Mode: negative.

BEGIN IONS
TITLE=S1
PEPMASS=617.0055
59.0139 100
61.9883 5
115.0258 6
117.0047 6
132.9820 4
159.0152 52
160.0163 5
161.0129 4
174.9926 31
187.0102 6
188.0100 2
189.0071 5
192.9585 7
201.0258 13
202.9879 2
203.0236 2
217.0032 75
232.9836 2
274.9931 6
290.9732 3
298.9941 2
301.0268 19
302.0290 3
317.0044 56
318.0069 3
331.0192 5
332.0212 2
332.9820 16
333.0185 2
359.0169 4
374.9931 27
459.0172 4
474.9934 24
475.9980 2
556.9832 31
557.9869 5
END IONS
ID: No confident match or formula. Energy setting: 27.5.

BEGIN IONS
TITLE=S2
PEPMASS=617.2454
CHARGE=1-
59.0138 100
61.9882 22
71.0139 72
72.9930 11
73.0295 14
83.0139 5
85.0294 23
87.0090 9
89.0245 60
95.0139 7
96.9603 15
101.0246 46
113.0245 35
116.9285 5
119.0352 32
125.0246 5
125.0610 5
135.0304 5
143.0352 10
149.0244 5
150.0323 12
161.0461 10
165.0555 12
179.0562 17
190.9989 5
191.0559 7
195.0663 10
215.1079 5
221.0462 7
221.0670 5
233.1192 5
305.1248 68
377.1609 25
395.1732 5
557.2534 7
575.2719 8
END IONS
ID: The ion is C28H41O15-. (p = 0.98). Energy setting: 27.5.
Assigned peaks: 59.0138 = C2H3O2- | 71.0139 = C3H3O2- | 72.9930 = C2HO3- | 73.0295 = C3H5O2- | 83.0139 = C4H3O2- | 85.0294 = C4H5O2- | 87.0090 = C3H3O3- | 89.0245 = C3H5O3- | 95.0139 = C5H3O2- | 101.0246 = C4H5O3- | 113.0245 = C5H5O3- | 119.0352 = C4H7O4- | 125.0246 = C6H5O3- | 125.0610 = C7H9O2- | 135.0304 = C4H7O5- | 143.0352 = C6H7O4- | 149.0244 = C8H5O3- | 150.0323 = C8H6O3-• | 161.0461 = C6H9O5- | 165.0555 = C9H9O3- | 179.0562 = C6H11O6- | 191.0559 = C7H11O6- | 195.0663 = C10H11O4- | 215.1079 = C14H15O2- | 221.0462 = C11H9O5- | 221.0670 = C8H13O7- | 233.1192 = C14H17O3- | 305.1248 = C13H21O8- | 377.1609 = C20H25O7- | 395.1732 = C20H27O8-

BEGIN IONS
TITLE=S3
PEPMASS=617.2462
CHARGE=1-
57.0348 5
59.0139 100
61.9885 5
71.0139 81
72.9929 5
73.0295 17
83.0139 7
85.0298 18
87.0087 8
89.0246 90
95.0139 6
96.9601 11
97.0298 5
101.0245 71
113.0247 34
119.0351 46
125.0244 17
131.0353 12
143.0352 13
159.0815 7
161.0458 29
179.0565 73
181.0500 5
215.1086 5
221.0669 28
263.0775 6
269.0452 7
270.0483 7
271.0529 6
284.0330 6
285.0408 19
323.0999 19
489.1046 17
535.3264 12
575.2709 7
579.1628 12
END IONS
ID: The ion is C28H41O15-. (p = 0.99). Energy setting: 27.5.
Assigned peaks: 57.0348 = C3H5O- | 59.0139 = C2H3O2- | 71.0139 = C3H3O2- | 72.9929 = C2HO3- | 73.0295 = C3H5O2- | 83.0139 = C4H3O2- | 85.0298 = C4H5O2- | 87.0087 = C3H3O3- | 89.0246 = C3H5O3- | 95.0139 = C5H3O2- | 97.0298 = C5H5O2- | 101.0245 = C4H5O3- | 113.0247 = C5H5O3- | 119.0351 = C4H7O4- | 125.0244 = C6H5O3- | 131.0353 = C5H7O4- | 143.0352 = C6H7O4- | 159.0815 = C11H11O- | 161.0458 = C6H9O5- | 179.0565 = C6H11O6- | 215.1086 = C14H15O2- | 221.0669 = C8H13O7- | 263.0775 = C10H15O8- | 269.0452 = C15H9O5- | 285.0408 = C15H9O6- | 323.0999 = C12H19O10-

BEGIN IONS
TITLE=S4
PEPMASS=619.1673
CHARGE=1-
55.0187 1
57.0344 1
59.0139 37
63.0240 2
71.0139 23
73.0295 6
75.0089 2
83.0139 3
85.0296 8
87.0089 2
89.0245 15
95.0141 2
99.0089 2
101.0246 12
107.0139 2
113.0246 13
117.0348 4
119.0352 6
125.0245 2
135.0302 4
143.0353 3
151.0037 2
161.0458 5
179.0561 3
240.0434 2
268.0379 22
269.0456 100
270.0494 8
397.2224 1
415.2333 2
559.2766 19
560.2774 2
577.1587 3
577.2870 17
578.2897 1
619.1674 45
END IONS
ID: Likely formula C29H32O15 ([M-H]-, ion C29H31O15-). Likely class: Flavonoids. (p = 0.95). Energy setting: 27.5.
Assigned peaks: 59.0139 = C2H3O2- | 71.0139 = C3H3O2- | 73.0295 = C3H5O2- | 85.0296 = C4H5O2- | 89.0245 = C3H5O3- | 101.0246 = C4H5O3- | 113.0246 = C5H5O3- | 119.0352 = C4H7O4- | 135.0302 = C4H7O5- | 161.0458 = C6H9O5- | 268.0379 = C15H8O5-• | 269.0456 = C15H9O5- | 619.1674 = C29H31O15- (precursor)
Structure candidates for C29H32O15 [M-H]-, most likely first: Camellianin A, CC(=O)OCC1OC(Oc2cc(O)cc3oc(-c4ccc(O)cc4)cc(=O)c23)C(O)C(O)C1OC1OC(C)C(O)C(O)C1O: 0.07 | CC(=O)OCC1OC(Oc2cc(O)c3c(=O)cc(-c4ccc(O)cc4)oc3c2)C(OC2OC(C)C(O)C(O)C2O)C(O)C1O (in silico): 0.03 | not listed: 0.90

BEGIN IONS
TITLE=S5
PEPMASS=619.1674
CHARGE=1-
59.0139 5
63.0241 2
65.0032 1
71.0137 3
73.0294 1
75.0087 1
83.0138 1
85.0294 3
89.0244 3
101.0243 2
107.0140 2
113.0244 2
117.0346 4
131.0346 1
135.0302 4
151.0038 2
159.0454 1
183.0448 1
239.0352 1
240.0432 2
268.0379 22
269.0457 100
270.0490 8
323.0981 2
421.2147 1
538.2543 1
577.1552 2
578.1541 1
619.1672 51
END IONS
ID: Likely formula C29H32O15 ([M-H]-, ion C29H31O15-). (p = 0.99). Energy setting: 27.5.
Assigned peaks: 59.0139 = C2H3O2- | 268.0379 = C15H8O5-• | 269.0457 = C15H9O5- | 619.1672 = C29H31O15- (precursor)
Structure candidates for C29H32O15 [M-H]-, most likely first: Camellianin A, CC(=O)OCC1OC(Oc2cc(O)cc3oc(-c4ccc(O)cc4)cc(=O)c23)C(O)C(O)C1OC1OC(C)C(O)C(O)C1O: 0.07 | CC(=O)OCC1OC(Oc2cc(O)c3c(=O)cc(-c4ccc(O)cc4)oc3c2)C(OC2OC(C)C(O)C(O)C2O)C(O)C1O (in silico): 0.03 | not listed: 0.90

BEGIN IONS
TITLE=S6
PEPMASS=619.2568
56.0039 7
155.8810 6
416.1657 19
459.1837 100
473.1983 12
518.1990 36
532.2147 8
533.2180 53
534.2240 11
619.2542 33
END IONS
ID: Unknown. Energy setting: 27.5.

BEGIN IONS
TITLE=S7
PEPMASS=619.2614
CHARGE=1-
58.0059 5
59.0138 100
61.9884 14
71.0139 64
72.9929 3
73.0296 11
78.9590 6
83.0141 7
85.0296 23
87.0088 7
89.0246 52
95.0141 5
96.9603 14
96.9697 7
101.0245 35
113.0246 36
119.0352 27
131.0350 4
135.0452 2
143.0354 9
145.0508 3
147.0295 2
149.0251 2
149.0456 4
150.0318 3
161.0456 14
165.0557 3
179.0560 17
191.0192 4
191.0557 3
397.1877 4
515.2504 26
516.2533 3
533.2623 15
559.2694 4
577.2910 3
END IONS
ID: The ion is C28H43O15-. (p = 0.99). Energy setting: 27.5.
Assigned peaks: 59.0138 = C2H3O2- | 71.0139 = C3H3O2- | 73.0296 = C3H5O2- | 83.0141 = C4H3O2- | 85.0296 = C4H5O2- | 87.0088 = C3H3O3- | 89.0246 = C3H5O3- | 95.0141 = C5H3O2- | 101.0245 = C4H5O3- | 113.0246 = C5H5O3- | 119.0352 = C4H7O4- | 131.0350 = C5H7O4- | 143.0354 = C6H7O4- | 149.0456 = C5H9O5- | 161.0456 = C6H9O5- | 179.0560 = C6H11O6- | 397.1877 = C20H29O8- | 515.2504 = C25H39O11- (loss of C3H4O4) | 533.2623 = C25H41O12- (loss of C3H2O3)

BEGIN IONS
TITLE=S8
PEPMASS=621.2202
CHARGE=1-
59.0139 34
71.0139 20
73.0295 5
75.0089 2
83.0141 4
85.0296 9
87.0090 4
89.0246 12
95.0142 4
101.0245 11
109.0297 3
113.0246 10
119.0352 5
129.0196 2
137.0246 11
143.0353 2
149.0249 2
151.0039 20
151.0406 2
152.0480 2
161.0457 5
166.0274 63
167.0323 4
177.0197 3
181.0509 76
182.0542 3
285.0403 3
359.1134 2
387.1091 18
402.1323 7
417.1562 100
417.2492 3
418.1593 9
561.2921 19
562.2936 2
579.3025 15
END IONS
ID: Likely formula C30H38O14 ([M-H]-, ion C30H37O14-). Likely class: Lignan glycosides. (p = 0.97). Energy setting: 27.5.
Assigned peaks: 59.0139 = C2H3O2- | 71.0139 = C3H3O2- | 73.0295 = C3H5O2- | 85.0296 = C4H5O2- | 89.0246 = C3H5O3- | 101.0245 = C4H5O3- | 113.0246 = C5H5O3- | 119.0352 = C4H7O4- | 137.0246 = C7H5O3- | 161.0457 = C6H9O5- | 166.0274 = C8H6O4-• | 181.0509 = C9H9O4- | 387.1091 = C20H19O8- | 417.1562 = C22H25O8-
Structure candidates for C30H38O14 [M-H]-, most likely first: COc1cc(C2OCC3C(c4cc(OC)c(OC5OC(COC(C)=O)C(O)C(O)C5O)c(OC)c4)OCC23)cc(OC)c1O: 0.26 | not listed: 0.74

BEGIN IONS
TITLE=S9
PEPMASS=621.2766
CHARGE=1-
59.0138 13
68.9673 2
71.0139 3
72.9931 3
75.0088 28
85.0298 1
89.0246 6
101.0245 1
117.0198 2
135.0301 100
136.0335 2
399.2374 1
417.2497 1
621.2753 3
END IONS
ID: Best ion formula, uncertain: C28H45O15-. (p = 0.81). Energy setting: 27.5.
Assigned peaks: 59.0138 = C2H3O2- | 75.0088 = C2H3O3- | 89.0246 = C3H5O3- | 135.0301 = C4H7O5- | 621.2753 = C28H45O15- (precursor)

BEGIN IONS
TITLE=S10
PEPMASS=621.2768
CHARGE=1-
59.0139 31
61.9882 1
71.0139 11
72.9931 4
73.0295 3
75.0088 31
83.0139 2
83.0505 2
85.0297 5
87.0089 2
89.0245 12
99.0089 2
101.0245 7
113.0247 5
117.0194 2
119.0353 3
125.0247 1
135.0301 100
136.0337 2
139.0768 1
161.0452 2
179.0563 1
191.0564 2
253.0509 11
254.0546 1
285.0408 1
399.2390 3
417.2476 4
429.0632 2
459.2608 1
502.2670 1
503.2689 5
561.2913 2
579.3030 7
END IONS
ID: Best ion formula, uncertain: C28H45O15-. (p = 0.81). Energy setting: 27.5.
Assigned peaks: 59.0139 = C2H3O2- | 71.0139 = C3H3O2- | 72.9931 = C2HO3- | 75.0088 = C2H3O3- | 85.0297 = C4H5O2- | 89.0245 = C3H5O3- | 101.0245 = C4H5O3- | 113.0247 = C5H5O3- | 135.0301 = C4H7O5- | 253.0509 = C15H9O4-

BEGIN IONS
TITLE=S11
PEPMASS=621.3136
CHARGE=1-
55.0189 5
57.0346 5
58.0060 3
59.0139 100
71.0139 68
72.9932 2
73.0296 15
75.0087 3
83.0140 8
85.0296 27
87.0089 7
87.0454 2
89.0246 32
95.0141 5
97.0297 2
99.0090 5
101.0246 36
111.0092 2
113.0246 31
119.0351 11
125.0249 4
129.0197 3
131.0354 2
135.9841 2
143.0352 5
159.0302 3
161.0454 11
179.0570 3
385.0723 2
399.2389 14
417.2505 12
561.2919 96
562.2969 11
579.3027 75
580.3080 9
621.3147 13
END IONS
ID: The ion is C29H49O14-. (p = 0.91). Energy setting: 27.5.
Assigned peaks: 55.0189 = C3H3O- | 57.0346 = C3H5O- | 59.0139 = C2H3O2- | 71.0139 = C3H3O2- | 73.0296 = C3H5O2- | 83.0140 = C4H3O2- | 85.0296 = C4H5O2- | 87.0089 = C3H3O3- | 89.0246 = C3H5O3- | 95.0141 = C5H3O2- | 99.0090 = C4H3O3- | 101.0246 = C4H5O3- | 113.0246 = C5H5O3- | 119.0351 = C4H7O4- | 143.0352 = C6H7O4- | 161.0454 = C6H9O5- | 399.2389 = C21H35O7- | 417.2505 = C21H37O8- | 561.2919 = C27H45O12- (loss of C2H4O2) | 579.3027 = C27H47O13- (loss of C2H2O) | 621.3147 = C29H49O14- (precursor)

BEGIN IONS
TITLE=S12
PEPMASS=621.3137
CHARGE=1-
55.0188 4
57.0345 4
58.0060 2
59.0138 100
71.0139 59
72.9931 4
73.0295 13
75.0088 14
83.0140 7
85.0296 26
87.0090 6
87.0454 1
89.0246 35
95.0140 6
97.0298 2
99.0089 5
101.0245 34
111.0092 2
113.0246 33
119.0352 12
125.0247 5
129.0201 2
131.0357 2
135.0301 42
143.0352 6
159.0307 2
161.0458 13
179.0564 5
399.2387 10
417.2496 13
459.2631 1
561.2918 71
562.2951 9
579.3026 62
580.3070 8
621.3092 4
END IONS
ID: The ion is C29H49O14-. (p = 0.91). Energy setting: 27.5.
Assigned peaks: 57.0345 = C3H5O- | 59.0138 = C2H3O2- | 71.0139 = C3H3O2- | 72.9931 = C2HO3- | 73.0295 = C3H5O2- | 75.0088 = C2H3O3- | 83.0140 = C4H3O2- | 85.0296 = C4H5O2- | 87.0090 = C3H3O3- | 89.0246 = C3H5O3- | 95.0140 = C5H3O2- | 99.0089 = C4H3O3- | 101.0245 = C4H5O3- | 113.0246 = C5H5O3- | 119.0352 = C4H7O4- | 125.0247 = C6H5O3- | 135.0301 = C4H7O5- | 143.0352 = C6H7O4- | 161.0458 = C6H9O5- | 179.0564 = C6H11O6- | 399.2387 = C21H35O7- | 417.2496 = C21H37O8- | 561.2918 = C27H45O12- (loss of C2H4O2) | 579.3026 = C27H47O13- (loss of C2H2O) | 621.3092 = C29H49O14- (precursor)

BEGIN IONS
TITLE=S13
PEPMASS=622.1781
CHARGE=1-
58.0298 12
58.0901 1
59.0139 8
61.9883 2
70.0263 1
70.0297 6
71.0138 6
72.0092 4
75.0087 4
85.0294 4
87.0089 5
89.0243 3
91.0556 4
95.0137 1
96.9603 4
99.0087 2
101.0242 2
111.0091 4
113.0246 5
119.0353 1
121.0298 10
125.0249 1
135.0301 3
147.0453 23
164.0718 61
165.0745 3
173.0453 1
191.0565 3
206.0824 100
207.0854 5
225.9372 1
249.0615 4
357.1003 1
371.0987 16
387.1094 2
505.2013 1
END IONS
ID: Best formula C28H33NO15 as [M-H]-; not identified further. Energy setting: 27.5.
Assigned peaks: 58.0298 = C2H4NO- | 59.0139 = C2H3O2- | 70.0297 = C3H4NO- | 71.0138 = C3H3O2- | 85.0294 = C4H5O2- | 87.0089 = C3H3O3- | 111.0091 = C5H3O3- | 113.0246 = C5H5O3- | 121.0298 = C7H5O2- | 147.0453 = C9H7O2- | 164.0718 = C9H10NO2- | 206.0824 = C11H12NO3- | 371.0987 = C16H19O10-

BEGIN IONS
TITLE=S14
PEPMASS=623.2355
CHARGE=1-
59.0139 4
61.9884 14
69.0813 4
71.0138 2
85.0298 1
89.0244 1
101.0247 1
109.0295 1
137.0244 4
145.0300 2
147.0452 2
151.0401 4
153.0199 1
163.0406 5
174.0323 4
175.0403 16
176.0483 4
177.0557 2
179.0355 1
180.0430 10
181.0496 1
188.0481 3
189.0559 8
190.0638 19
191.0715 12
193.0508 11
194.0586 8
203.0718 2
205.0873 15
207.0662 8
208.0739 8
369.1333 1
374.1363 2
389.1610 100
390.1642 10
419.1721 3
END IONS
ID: The ion is C30H39O14-. Likely class: Lignan glycosides. (p = 0.99). Energy setting: 27.5.
Assigned peaks: 137.0244 = C7H5O3- | 151.0401 = C8H7O3- | 163.0406 = C9H7O3- | 175.0403 = C10H7O3- | 180.0430 = C9H8O4-• | 189.0559 = C11H9O3- | 190.0638 = C11H10O3-• | 191.0715 = C11H11O3- | 193.0508 = C10H9O4- | 205.0873 = C12H13O3- | 207.0662 = C11H11O4- | 389.1610 = C21H25O7-

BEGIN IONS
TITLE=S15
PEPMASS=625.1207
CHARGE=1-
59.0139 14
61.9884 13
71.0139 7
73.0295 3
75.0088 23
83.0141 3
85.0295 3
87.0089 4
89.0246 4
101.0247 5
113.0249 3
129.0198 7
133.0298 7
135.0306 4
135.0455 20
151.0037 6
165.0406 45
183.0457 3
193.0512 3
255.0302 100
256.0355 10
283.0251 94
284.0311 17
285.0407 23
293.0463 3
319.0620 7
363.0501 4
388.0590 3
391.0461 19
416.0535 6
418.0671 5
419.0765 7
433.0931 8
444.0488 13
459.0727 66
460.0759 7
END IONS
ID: The ion is C30H25O15-. (p = 0.96). Energy setting: 27.5.
Assigned peaks: 59.0139 = C2H3O2- | 71.0139 = C3H3O2- | 75.0088 = C2H3O3- | 101.0247 = C4H5O3- | 129.0198 = C5H5O4- | 133.0298 = C8H5O2- | 135.0306 = C4H7O5- | 135.0455 = C8H7O2- | 165.0406 = C5H9O6- | 285.0407 = C15H9O6- | 319.0620 = C19H11O5- | 391.0461 = C21H11O8- | 433.0931 = C24H17O8- (loss of C6H8O7) | 459.0727 = C25H15O9- (loss of C5H10O6)

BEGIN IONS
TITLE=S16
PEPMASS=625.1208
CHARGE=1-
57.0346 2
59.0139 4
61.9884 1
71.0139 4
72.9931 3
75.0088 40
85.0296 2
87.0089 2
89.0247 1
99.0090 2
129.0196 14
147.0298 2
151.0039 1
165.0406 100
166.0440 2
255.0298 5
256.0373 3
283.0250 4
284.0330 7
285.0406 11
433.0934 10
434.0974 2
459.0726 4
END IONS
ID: Best ion formula, uncertain: C30H25O15-. (p = 0.60). Energy setting: 27.5.
Assigned peaks: 59.0139 = C2H3O2- | 75.0088 = C2H3O3- | 129.0196 = C5H5O4- | 165.0406 = C5H9O6- | 285.0406 = C15H9O6- | 433.0934 = C24H17O8- (loss of C6H8O7)

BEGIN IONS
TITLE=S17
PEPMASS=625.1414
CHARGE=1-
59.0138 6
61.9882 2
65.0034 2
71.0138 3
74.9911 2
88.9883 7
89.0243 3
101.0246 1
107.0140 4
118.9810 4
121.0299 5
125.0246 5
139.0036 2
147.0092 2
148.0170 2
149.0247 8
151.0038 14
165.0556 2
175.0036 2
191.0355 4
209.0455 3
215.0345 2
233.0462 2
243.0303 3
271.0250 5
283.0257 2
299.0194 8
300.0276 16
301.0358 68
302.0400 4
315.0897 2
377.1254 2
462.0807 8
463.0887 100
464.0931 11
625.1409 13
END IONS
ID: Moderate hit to Quercetin-3,4'-O-di-beta-glucoside, O=c1c(OC2OC(CO)C(O)C(O)C2O)c(-c2ccc(OC3OC(CO)C(O)C(O)C3O)c(O)c2)oc2cc(O)cc(O)c12; C27H30O17 as [M-H]-. The formula is firmer than the structure. Class: Phenylpropanoids and polyketides / Flavonoids. Energy setting: 27.5.
Assigned peaks: 300.0276 = C15H8O7-• | 301.0358 = C15H9O7- | 463.0887 = C21H19O12- (loss of C6H10O5) | 625.1409 = C27H29O17- (precursor)

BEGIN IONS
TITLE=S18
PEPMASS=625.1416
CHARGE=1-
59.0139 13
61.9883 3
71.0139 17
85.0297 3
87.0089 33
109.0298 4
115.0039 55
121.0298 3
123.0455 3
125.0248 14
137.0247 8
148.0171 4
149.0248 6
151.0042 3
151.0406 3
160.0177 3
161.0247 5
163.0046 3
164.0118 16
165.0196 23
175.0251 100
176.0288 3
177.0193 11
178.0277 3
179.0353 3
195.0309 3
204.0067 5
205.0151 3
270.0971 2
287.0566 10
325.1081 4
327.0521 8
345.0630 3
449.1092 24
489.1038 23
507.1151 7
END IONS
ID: The ion is C27H29O17-. (p = 0.92). Energy setting: 27.5.
Assigned peaks: 59.0139 = C2H3O2- | 71.0139 = C3H3O2- | 87.0089 = C3H3O3- | 115.0039 = C4H3O4- | 125.0248 = C6H5O3- | 137.0247 = C7H5O3- | 149.0248 = C8H5O3- | 161.0247 = C9H5O3- | 165.0196 = C8H5O4- | 175.0251 = C6H7O6- | 177.0193 = C9H5O4- | 287.0566 = C15H11O6- | 327.0521 = C17H11O7- | 449.1092 = C21H21O11- (loss of C6H8O6) | 489.1038 = C23H21O12- (loss of C4H8O5) | 507.1151 = C23H23O13- (loss of C4H6O4)

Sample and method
Study organism: Platycodon grandiflorus
Instrument: Q Exactive
Project: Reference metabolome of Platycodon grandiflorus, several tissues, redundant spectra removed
